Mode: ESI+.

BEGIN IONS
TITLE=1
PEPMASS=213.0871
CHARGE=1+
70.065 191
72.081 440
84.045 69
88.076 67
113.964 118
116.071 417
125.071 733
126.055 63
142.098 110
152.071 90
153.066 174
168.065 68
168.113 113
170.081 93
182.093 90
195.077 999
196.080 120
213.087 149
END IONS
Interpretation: C9H13N2O4+; most likely C9H12N2O4 as [M+H]+. No structure assigned. Eluted at 0.4 min.
Ranked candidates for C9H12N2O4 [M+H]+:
  O=C(O)CC1NC(=O)C2CCCN2C1=O (0.13)
  something else (0.87)
Assigned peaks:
  70.065 = C4H8N+
  72.081 = C4H10N+
  84.045 = C4H6NO+
  88.076 = C4H10NO+
  116.071 = C5H10NO2+ (loss of C4H3NO2)
  125.071 = C6H9N2O+ (loss of C3H4O3)
  126.055 = C6H8NO2+ (loss of C3H5NO2)
  152.071 = C8H10NO2+ (loss of CH3NO2)
  153.066 = C7H9N2O2+ (loss of C2H4O2)
  168.065 = C8H10NO3+ (loss of CH3NO)
  170.081 = C8H12NO3+ (loss of HNCO)
  195.077 = C9H11N2O3+ (loss of H2O)
  213.087 = C9H13N2O4+ (precursor)

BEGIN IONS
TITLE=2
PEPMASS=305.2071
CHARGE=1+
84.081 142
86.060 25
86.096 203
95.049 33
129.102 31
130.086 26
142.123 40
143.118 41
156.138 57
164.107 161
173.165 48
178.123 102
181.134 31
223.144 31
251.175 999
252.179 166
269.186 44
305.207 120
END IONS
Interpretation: Level 4: C14H28N2O5 | [M+H]+. Eluted at 0.5 min.
Assigned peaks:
  84.081 = C5H10N+
  86.096 = C5H12N+
  142.123 = C8H16NO+
  143.118 = C7H15N2O+
  156.138 = C9H18NO+
  164.107 = C10H14NO+
  173.165 = C9H21N2O+
  178.123 = C11H16NO+
  251.175 = C14H23N2O2+ (loss of 3 H2O)
  269.186 = C14H25N2O3+ (loss of 2 H2O)
  305.207 = C14H29N2O5+ (precursor)

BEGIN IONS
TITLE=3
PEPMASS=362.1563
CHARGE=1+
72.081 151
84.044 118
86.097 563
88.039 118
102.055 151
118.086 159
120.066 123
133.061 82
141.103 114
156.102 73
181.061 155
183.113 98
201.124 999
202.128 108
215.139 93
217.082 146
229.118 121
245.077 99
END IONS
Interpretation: C14H24N3O8+; most likely C14H23N3O8 as [M+H]+. No structure assigned. Likely class: Polypeptides. Eluted at 0.5 min.
Assigned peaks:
  72.081 = C4H10N+
  84.044 = C4H6NO+
  86.097 = C5H12N+
  88.039 = C3H6NO2+
  102.055 = C4H8NO2+
  118.086 = C5H12NO2+
  120.066 = C4H10NO3+
  133.061 = C4H9N2O3+
  141.103 = C7H13N2O+
  156.102 = C8H14NO2+
  181.061 = C8H9N2O3+
  183.113 = C9H15N2O2+
  201.124 = C9H17N2O3+
  215.139 = C10H19N2O3+
  217.082 = C8H13N2O5+
  229.118 = C10H17N2O4+
  245.077 = C9H13N2O6+

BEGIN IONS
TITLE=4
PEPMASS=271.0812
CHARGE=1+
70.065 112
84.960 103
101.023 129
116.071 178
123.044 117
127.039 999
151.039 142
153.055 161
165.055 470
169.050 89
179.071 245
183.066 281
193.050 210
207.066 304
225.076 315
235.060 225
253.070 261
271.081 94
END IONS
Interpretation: Ion C12H15O7+; neutral C12H14O7, RDBE 6; structure open. Eluted at 0.6 min.
Assigned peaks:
  101.023 = C4H5O3+
  123.044 = C7H7O2+
  127.039 = C6H7O3+
  151.039 = C8H7O3+
  153.055 = C8H9O3+
  165.055 = C9H9O3+
  169.050 = C8H9O4+
  179.071 = C10H11O3+ (loss of C2H4O4)
  183.066 = C9H11O4+ (loss of C3H4O3)
  193.050 = C10H9O4+ (loss of C2H6O3)
  207.066 = C11H11O4+ (loss of CH2O2 + H2O)
  225.076 = C11H13O5+ (loss of CH2O2)
  235.060 = C12H11O5+ (loss of 2 H2O)
  253.070 = C12H13O6+ (loss of H2O)
  271.081 = C12H15O7+ (precursor)

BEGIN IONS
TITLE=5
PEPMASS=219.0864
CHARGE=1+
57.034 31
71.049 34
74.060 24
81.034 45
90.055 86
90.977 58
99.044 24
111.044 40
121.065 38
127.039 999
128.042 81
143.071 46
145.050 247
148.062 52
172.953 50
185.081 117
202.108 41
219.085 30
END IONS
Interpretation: C9H15O6+; most likely C9H14O6 as [M+H]+. No structure assigned. Eluted at 0.7 min.
Assigned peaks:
  81.034 = C5H5O+
  111.044 = C6H7O2+
  127.039 = C6H7O3+ (loss of C3H8O3)
  143.071 = C7H11O3+ (loss of C2H4O3)
  145.050 = C6H9O4+ (loss of C3H6O2)
  219.085 = C9H15O6+ (precursor)

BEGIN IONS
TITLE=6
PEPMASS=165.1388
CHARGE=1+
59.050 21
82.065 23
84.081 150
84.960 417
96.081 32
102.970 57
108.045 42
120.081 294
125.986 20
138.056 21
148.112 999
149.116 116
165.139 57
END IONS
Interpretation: Ion formula C10H17N2+; adduct and structure open. Eluted at 0.7 min.
Ranked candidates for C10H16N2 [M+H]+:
  2-(1-methylpyrrol-2-yl)piperidine, Cn1cccc1C1CCCCN1 (0.14)
  something else (0.86)
Assigned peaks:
  84.081 = C5H10N+ (loss of C5H7N)
  120.081 = C8H10N+ (loss of C2H7N)
  148.112 = C10H14N+ (loss of NH3)
  165.139 = C10H17N2+ (precursor)

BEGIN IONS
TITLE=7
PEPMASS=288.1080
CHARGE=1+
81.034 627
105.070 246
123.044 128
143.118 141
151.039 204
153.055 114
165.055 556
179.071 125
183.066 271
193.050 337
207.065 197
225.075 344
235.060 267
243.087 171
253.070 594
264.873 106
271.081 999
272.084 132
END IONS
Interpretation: Ion formula C12H18NO7+; adduct and structure open. Eluted at 0.9 min.
Assigned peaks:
  81.034 = C5H5O+
  105.070 = C8H9+
  123.044 = C7H7O2+
  151.039 = C8H7O3+
  153.055 = C8H9O3+
  165.055 = C9H9O3+
  179.071 = C10H11O3+
  183.066 = C9H11O4+
  193.050 = C10H9O4+ (loss of C2H9NO3)
  207.065 = C11H11O4+ (loss of CH7NO3)
  225.075 = C11H13O5+ (loss of CH5NO2)
  235.060 = C12H11O5+ (loss of 2 H2O + NH3)
  243.087 = C11H15O6+ (loss of CH3NO)
  253.070 = C12H13O6+ (loss of H2O + NH3)
  271.081 = C12H15O7+ (loss of NH3)

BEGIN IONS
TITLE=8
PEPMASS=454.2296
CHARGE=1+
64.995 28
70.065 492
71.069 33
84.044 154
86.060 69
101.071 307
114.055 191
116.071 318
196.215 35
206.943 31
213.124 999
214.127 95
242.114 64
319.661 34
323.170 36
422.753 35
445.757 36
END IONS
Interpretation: C20H32N5O7+; most likely C20H31N5O7 as [M+H]+. No structure assigned. Likely class: Polypeptides. Eluted at 1.6 min.
Ranked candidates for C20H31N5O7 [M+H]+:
  CC(=O)NC(C)C(=O)NC(CCC(N)=O)C(=O)N1CCCC1C(=O)N1CCCC1C(=O)O (in silico) (0.22)
  something else (0.78)
Assigned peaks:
  70.065 = C4H8N+
  84.044 = C4H6NO+
  86.060 = C4H8NO+
  101.071 = C4H9N2O+
  114.055 = C5H8NO2+
  116.071 = C5H10NO2+
  213.124 = C10H17N2O3+
  242.114 = C10H16N3O4+

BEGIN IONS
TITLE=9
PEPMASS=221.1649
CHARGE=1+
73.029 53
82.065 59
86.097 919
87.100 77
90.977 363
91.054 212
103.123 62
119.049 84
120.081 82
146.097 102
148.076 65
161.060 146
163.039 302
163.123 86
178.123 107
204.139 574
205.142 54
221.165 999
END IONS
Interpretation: C13H21N2O+; most likely C13H20N2O as [M+H]+. No structure assigned. Likely class: Benzene and substituted derivatives. Eluted at 1.9 min.
Ranked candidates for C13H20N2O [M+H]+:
  N-(5-aminopentyl)-2-phenylacetamide, NCCCCCNC(=O)Cc1ccccc1 (in silico) (0.23)
  something else (0.77)
Assigned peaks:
  82.065 = C5H8N+
  86.097 = C5H12N+
  91.054 = C7H7+
  103.123 = C5H15N2+
  119.049 = C8H7O+
  120.081 = C8H10N+
  146.097 = C10H12N+ (loss of C3H9NO)
  148.076 = C9H10NO+ (loss of C4H11N)
  163.123 = C10H15N2+ (loss of C3H6O)
  178.123 = C11H16NO+ (loss of C2H5N)
  204.139 = C13H18NO+ (loss of NH3)
  221.165 = C13H21N2O+ (precursor)

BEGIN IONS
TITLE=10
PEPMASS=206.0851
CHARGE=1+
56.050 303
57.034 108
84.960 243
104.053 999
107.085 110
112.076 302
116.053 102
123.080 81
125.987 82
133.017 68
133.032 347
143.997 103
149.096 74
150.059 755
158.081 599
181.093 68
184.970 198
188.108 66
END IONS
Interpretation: Level 3: C8H15NO3S | [M+H]+ | CCC(=O)NC(CCSC)C(=O)O or isomer. Eluted at 2.1 min.
Assigned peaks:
  56.050 = C3H6N+
  57.034 = C3H5O+
  104.053 = C4H10NS+
  112.076 = C6H10NO+ (loss of C2H6O2S)
  133.032 = C5H9O2S+ (loss of C3H7NO)
  150.059 = C5H12NO2S+ (loss of C3H4O)
  158.081 = C7H12NO3+ (loss of CH4S)

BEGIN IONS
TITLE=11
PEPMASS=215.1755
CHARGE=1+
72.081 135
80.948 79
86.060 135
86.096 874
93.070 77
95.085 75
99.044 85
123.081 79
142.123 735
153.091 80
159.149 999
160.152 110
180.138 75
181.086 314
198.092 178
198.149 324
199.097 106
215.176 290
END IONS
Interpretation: Ion formula C11H23N2O2+; adduct and structure open. Likely class: Carboxylic acids and derivatives. Eluted at 2.2 min.
Assigned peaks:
  72.081 = C4H10N+
  86.060 = C4H8NO+
  86.096 = C5H12N+
  93.070 = C7H9+
  95.085 = C7H11+
  99.044 = C5H7O2+
  123.081 = C8H11O+ (loss of C3H12N2O)
  142.123 = C8H16NO+ (loss of C3H7NO)
  159.149 = C8H19N2O+ (loss of C3H4O)
  180.138 = C11H18NO+ (loss of H2O + NH3)
  198.149 = C11H20NO2+ (loss of NH3)
  215.176 = C11H23N2O2+ (precursor)

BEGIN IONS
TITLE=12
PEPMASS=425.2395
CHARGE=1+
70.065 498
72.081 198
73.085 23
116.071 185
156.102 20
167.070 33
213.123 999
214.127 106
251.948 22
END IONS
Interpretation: Ion formula C20H33N4O6+; adduct and structure open. Likely class: Polypeptides. Eluted at 2.2 min.
Assigned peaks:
  70.065 = C4H8N+
  72.081 = C4H10N+
  116.071 = C5H10NO2+
  213.123 = C10H17N2O3+

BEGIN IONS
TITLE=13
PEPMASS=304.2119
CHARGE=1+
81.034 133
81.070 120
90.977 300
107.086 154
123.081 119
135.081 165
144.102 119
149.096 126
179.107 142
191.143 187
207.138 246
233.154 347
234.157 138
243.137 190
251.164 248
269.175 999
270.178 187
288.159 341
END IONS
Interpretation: C15H30NO5+; most likely C15H26O5 as [M+NH4]+. No structure assigned. Eluted at 2.3 min.
Assigned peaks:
  81.034 = C5H5O+
  81.070 = C6H9+
  107.086 = C8H11+
  123.081 = C8H11O+
  135.081 = C9H11O+
  149.096 = C10H13O+
  191.143 = C13H19O+
  207.138 = C13H19O2+ (loss of C2H11NO3)
  233.154 = C15H21O2+ (loss of H9NO3)
  251.164 = C15H23O3+ (loss of 2 H2O + NH3)
  269.175 = C15H25O4+ (loss of H2O + NH3)

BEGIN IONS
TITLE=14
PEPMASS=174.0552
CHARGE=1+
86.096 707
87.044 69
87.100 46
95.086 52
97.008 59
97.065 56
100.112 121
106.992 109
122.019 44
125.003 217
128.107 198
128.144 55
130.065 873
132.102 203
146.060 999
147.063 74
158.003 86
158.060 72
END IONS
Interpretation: C10H8NO2+; most likely C10H7NO2 as [M+H]+. No structure assigned. Eluted at 2.5 min.
Ranked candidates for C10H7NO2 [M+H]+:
  Quinoline-3-carboxylic acid, O=C(O)c1cnc2ccccc2c1 (0.26)
  4-quinolinecarboxylic acid, O=C(O)c1ccnc2ccccc12 (0.09)
  7-methylideneisoindole-1-carboxylic acid, C=c1cccc2c1=C(C(=O)O)N=C2 (0.04)
  something else (0.61)
Assigned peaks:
  130.065 = C9H8N+ (loss of CO2)
  146.060 = C9H8NO+ (loss of CO)

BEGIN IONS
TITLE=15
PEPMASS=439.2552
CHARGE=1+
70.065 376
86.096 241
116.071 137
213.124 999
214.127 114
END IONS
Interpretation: C21H35N4O6+; most likely C21H34N4O6 as [M+H]+. No structure assigned. Likely class: Polypeptides. Eluted at 2.5 min.
Assigned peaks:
  70.065 = C4H8N+
  86.096 = C5H12N+
  116.071 = C5H10NO2+
  213.124 = C10H17N2O3+

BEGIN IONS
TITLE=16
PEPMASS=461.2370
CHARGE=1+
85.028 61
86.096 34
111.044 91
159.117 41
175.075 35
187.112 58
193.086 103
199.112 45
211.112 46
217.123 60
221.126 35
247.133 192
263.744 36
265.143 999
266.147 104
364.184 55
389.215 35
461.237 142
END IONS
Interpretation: C21H34N4NaO6+; most likely C21H34N4O6 as [M+Na]+. No structure assigned. Likely class: Polypeptides. This ion alone may not settle the call. Eluted at 2.5 min.
Assigned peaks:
  85.028 = C4H5O2+
  111.044 = C6H7O2+
  159.117 = C12H15+
  187.112 = C13H15O+
  193.086 = C11H13O3+
  199.112 = C14H15O+
  211.112 = C15H15O+
  217.123 = C14H17O2+
  247.133 = C15H19O3+
  364.184 = C16H27N3NaO5+ (loss of C5H7NO)
  461.237 = C21H34N4NaO6+ (precursor)

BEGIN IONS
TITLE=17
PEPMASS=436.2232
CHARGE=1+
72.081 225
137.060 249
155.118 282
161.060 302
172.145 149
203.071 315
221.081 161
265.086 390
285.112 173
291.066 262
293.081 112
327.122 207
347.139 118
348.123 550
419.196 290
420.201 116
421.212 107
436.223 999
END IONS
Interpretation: C25H30N3O4+; most likely C25H29N3O4 as [M+H]+. No structure assigned. Eluted at 2.6 min.
Assigned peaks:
  72.081 = C4H10N+
  137.060 = C8H9O2+
  155.118 = C8H15N2O+
  161.060 = C10H9O2+
  172.145 = C8H18N3O+
  203.071 = C12H11O3+
  221.081 = C12H13O4+
  265.086 = C17H13O3+
  285.112 = C17H17O4+
  291.066 = C18H11O4+
  293.081 = C18H13O4+
  327.122 = C17H17N3O4+•
  347.139 = C21H19N2O3+ (loss of C4H11NO)
  348.123 = C21H18NO4+ (loss of C4H12N2)
  419.196 = C25H27N2O4+ (loss of NH3)
  436.223 = C25H30N3O4+ (precursor)

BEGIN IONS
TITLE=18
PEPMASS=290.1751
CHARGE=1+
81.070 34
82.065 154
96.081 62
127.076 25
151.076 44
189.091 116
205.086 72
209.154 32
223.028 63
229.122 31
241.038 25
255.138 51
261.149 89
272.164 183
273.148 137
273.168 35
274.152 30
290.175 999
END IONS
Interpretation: C17H23NO3, [M+H]+: c1(OC)cc2c(cc1OC)CC(CC1CCNCC1)C2=O or an isomer (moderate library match). Belongs to Benzenoids / Indanes. Eluted at 2.6 min.
Assigned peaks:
  82.065 = C5H8N+
  96.081 = C6H10N+
  151.076 = C9H11O2+
  189.091 = C12H13O2+
  205.086 = C12H13O3+ (loss of C5H11N)
  229.122 = C15H17O2+ (loss of C2H7NO)
  255.138 = C17H19O2+ (loss of H2O + NH3)
  261.149 = C16H21O3+ (loss of CH3N)
  272.164 = C17H22NO2+ (loss of H2O)
  273.148 = C17H21O3+ (loss of NH3)
  290.175 = C17H24NO3+ (precursor)

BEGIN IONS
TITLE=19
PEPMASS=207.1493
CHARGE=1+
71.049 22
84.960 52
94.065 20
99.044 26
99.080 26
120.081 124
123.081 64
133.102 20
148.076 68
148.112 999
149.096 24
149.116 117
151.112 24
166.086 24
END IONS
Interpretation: Ion formula C12H19N2O+; adduct and structure open. Eluted at 2.7 min.
Assigned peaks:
  120.081 = C8H10N+ (loss of C4H9NO)
  123.081 = C8H11O+ (loss of C4H8N2)
  148.076 = C9H10NO+ (loss of C3H9N)
  148.112 = C10H14N+ (loss of C2H5NO)

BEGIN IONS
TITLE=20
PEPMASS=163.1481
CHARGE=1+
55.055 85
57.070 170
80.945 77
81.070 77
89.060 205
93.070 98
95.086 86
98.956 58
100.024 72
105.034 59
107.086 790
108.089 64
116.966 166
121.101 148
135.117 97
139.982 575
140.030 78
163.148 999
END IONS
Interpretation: Ion formula C12H19+; adduct and structure open. Eluted at 3.0 min.
Assigned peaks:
  55.055 = C4H7+
  57.070 = C4H9+
  81.070 = C6H9+ (loss of C6H10)
  93.070 = C7H9+ (loss of C5H10)
  95.086 = C7H11+ (loss of C5H8)
  107.086 = C8H11+ (loss of C4H8)
  121.101 = C9H13+ (loss of C3H6)
  135.117 = C10H15+ (loss of C2H4)
  163.148 = C12H19+ (precursor)

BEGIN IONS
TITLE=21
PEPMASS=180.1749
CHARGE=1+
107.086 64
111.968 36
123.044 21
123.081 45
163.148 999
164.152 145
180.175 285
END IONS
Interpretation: Ion formula C12H22N+; adduct and structure open. Likely class: Organonitrogen compounds. Eluted at 3.0 min.
Assigned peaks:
  107.086 = C8H11+ (loss of C4H11N)
  163.148 = C12H19+ (loss of NH3)
  180.175 = C12H22N+ (precursor)

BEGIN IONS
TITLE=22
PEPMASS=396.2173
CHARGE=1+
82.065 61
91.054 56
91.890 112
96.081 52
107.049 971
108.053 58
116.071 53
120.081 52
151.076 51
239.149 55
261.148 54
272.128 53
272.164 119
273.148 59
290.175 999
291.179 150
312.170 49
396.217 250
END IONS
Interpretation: C24H30NO4+; most likely C24H29NO4 as [M+H]+. No structure assigned. Eluted at 3.1 min.
Assigned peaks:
  82.065 = C5H8N+
  91.054 = C7H7+
  96.081 = C6H10N+
  107.049 = C7H7O+
  116.071 = C5H10NO2+
  120.081 = C8H10N+
  151.076 = C9H11O2+
  261.148 = C16H21O3+
  272.128 = C16H18NO3+
  272.164 = C17H22NO2+
  273.148 = C17H21O3+
  290.175 = C17H24NO3+
  396.217 = C24H30NO4+ (precursor)

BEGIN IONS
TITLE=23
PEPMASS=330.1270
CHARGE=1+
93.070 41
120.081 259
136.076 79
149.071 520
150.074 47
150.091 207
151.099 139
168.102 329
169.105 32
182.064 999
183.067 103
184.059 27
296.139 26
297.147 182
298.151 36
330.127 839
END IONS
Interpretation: [M+H]+, C17H19N3O2S, COc1ccc2nc(SCc3ncc(C)c(OC)c3C)[nH]c2c1, Ufiprazole [level 2]. Belongs to Organoheterocyclic compounds > Benzimidazoles. Eluted at 3.1 min.
Assigned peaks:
  120.081 = C8H10N+
  136.076 = C8H10NO+ (*c1ncc(C)c(OC)c1C)
  149.071 = C8H9N2O+ (*c1nc2ccc(OC)cc2[nH]1)
  150.091 = C9H12NO+ (*Cc1ncc(C)c(OC)c1C)
  151.099 = C9H13NO+•
  168.102 = C9H14NO2+
  182.064 = C9H12NOS+ (*SCc1ncc(C)c(OC)c1C)
  297.147 = C17H19N3O2+•
  330.127 = C17H20N3O2S+ (precursor)

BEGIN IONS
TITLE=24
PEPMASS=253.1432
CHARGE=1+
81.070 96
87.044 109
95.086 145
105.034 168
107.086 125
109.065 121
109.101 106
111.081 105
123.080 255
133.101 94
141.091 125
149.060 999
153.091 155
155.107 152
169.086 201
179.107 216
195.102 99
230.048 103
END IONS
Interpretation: C14H21O4+; most likely C14H20O4 as [M+H]+. No structure assigned. Likely class: Benzene and substituted derivatives. Eluted at 3.4 min.
Ranked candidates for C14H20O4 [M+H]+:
  2-(2-propoxyethoxy)ethyl benzoate, CCCOCCOCCOC(=O)c1ccccc1 (0.18)
  2-(2-propan-2-yloxyethoxy)ethyl benzoate, CC(C)OCCOCCOC(=O)c1ccccc1 (0.04)
  something else (0.78)
Assigned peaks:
  81.070 = C6H9+
  87.044 = C4H7O2+
  95.086 = C7H11+
  105.034 = C7H5O+
  107.086 = C8H11+
  109.065 = C7H9O+
  109.101 = C8H13+
  111.081 = C7H11O+
  123.080 = C8H11O+
  133.101 = C10H13+
  141.091 = C8H13O2+
  149.060 = C9H9O2+
  153.091 = C9H13O2+
  155.107 = C9H15O2+ (loss of C5H6O2)
  169.086 = C9H13O3+ (loss of C5H8O)
  179.107 = C11H15O2+ (loss of C3H6O2)
  195.102 = C11H15O3+ (loss of C3H6O)

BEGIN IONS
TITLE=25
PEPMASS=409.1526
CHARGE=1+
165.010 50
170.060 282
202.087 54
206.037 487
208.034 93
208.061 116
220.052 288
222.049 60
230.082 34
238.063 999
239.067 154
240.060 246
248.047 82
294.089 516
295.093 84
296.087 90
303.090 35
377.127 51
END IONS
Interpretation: C20H25ClN2O5, seen as [M+H]+; assigned to amlodipine, CCOC(=O)C1=C(COCCN)NC(C)=C(C(=O)OC)C1c1ccccc1Cl. Eluted at 3.7 min.
Ranked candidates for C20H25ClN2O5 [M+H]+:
  amlodipine, CCOC(=O)C1=C(COCCN)NC(C)=C(C(=O)OC)C1c1ccccc1Cl (0.99)
  something else (0.01)
Assigned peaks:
  165.010 = C9H6ClO+
  170.060 = C11H8NO+
  202.087 = C12H12NO2+
  206.037 = C11H9ClNO+
  208.061 = C10H10NO4+
  220.052 = C12H11ClNO+
  238.063 = C12H13ClNO2+
  248.047 = C13H11ClNO2+
  294.089 = C15H17ClNO3+
  377.127 = C19H22ClN2O4+ (loss of CH4O)

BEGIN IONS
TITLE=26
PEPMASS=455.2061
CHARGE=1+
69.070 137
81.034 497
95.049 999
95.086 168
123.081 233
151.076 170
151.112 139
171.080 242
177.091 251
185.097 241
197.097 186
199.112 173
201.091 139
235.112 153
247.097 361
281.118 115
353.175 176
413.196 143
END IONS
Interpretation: Ion formula C26H31O7+; adduct and structure open. Eluted at 4.0 min.
Ranked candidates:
  C=C1C(C2C=CC(=O)OC(C)(C)C2CC(=O)OC)CCC2(C)C(c3ccoc3)OC(=O)CC12O as [M+H-H2O]+ (0.05)
  CC1(C)C(=O)C=C2OC3(C)C45CC(=O)OC(c6ccoc6)C4(C)CCC35C2(C)C1CC(=O)O as [M+H]+ (in silico) (0.05)
  COC(=O)C(O)C1C(C)(C)OC(=O)CC2OC34CC(=O)OC(c5ccoc5)C3(C)CCC(C4)C21C as [M+H-2H2O]+ (0.03)
  something else (0.87)
Assigned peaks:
  69.070 = C5H9+
  81.034 = C5H5O+
  95.049 = C6H7O+
  95.086 = C7H11+
  123.081 = C8H11O+
  151.076 = C9H11O2+
  151.112 = C10H15O+
  171.080 = C12H11O+
  177.091 = C11H13O2+
  185.097 = C13H13O+
  197.097 = C14H13O+
  199.112 = C14H15O+
  201.091 = C13H13O2+
  235.112 = C17H15O+
  247.097 = C14H15O4+
  281.118 = C18H17O3+
  353.175 = C22H25O4+
  413.196 = C24H29O6+ (loss of C2H2O)

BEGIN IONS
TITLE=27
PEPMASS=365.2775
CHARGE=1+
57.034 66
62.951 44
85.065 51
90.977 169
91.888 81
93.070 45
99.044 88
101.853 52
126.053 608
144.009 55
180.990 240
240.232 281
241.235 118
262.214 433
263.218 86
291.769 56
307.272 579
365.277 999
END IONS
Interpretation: Lauramidopropyl betaine, CCCCCCCCCCCC(=O)NCCC[N+](C)(C)CC(=O)[O-] or a close isomer (C19H38N2O3, [M+Na]+). Likely class: Carboxylic acids and derivatives. Eluted at 4.2 min.
Ranked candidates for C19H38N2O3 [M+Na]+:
  Lauramidopropyl betaine, CCCCCCCCCCCC(=O)NCCC[N+](C)(C)CC(=O)[O-] (0.91)
  something else (0.09)
Assigned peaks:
  57.034 = C3H5O+
  85.065 = C5H9O+
  93.070 = C7H9+
  99.044 = C5H7O2+
  126.053 = C4H9NNaO2+
  240.232 = C15H30NO+
  262.214 = C15H29NNaO+
  307.272 = C17H36N2NaO+ (loss of C2H2O2)
  365.277 = C19H38N2NaO3+ (precursor)

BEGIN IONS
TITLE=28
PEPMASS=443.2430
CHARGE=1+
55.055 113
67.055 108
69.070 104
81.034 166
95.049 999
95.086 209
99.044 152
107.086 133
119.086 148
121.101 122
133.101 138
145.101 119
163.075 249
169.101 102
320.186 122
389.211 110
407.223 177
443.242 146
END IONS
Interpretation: Ion formula C26H35O6+; adduct and structure open. Eluted at 4.3 min.
Assigned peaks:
  55.055 = C4H7+
  67.055 = C5H7+
  69.070 = C5H9+
  81.034 = C5H5O+
  95.049 = C6H7O+
  95.086 = C7H11+
  99.044 = C5H7O2+
  107.086 = C8H11+
  119.086 = C9H11+
  121.101 = C9H13+
  133.101 = C10H13+
  145.101 = C11H13+
  163.075 = C10H11O2+
  169.101 = C13H13+
  389.211 = C26H29O3+ (loss of 3 H2O)
  407.223 = C26H31O4+ (loss of 2 H2O)
  443.242 = C26H35O6+ (precursor)

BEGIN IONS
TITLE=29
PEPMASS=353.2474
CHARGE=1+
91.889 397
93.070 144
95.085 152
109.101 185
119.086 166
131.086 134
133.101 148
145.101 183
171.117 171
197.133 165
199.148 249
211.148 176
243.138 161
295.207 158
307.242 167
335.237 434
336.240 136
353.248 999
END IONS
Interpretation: Ion formula C24H33O2+; adduct and structure open. Possibly formed in the source. Eluted at 4.8 min.
Assigned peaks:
  93.070 = C7H9+
  95.085 = C7H11+
  109.101 = C8H13+
  119.086 = C9H11+
  131.086 = C10H11+
  133.101 = C10H13+
  145.101 = C11H13+
  171.117 = C13H15+
  197.133 = C15H17+
  199.148 = C15H19+
  211.148 = C16H19+
  243.138 = C16H19O2+
  295.207 = C21H27O+ (loss of C3H6O)
  307.242 = C23H31+ (loss of CH2O2)
  335.237 = C24H31O+ (loss of H2O)
  353.248 = C24H33O2+ (precursor)
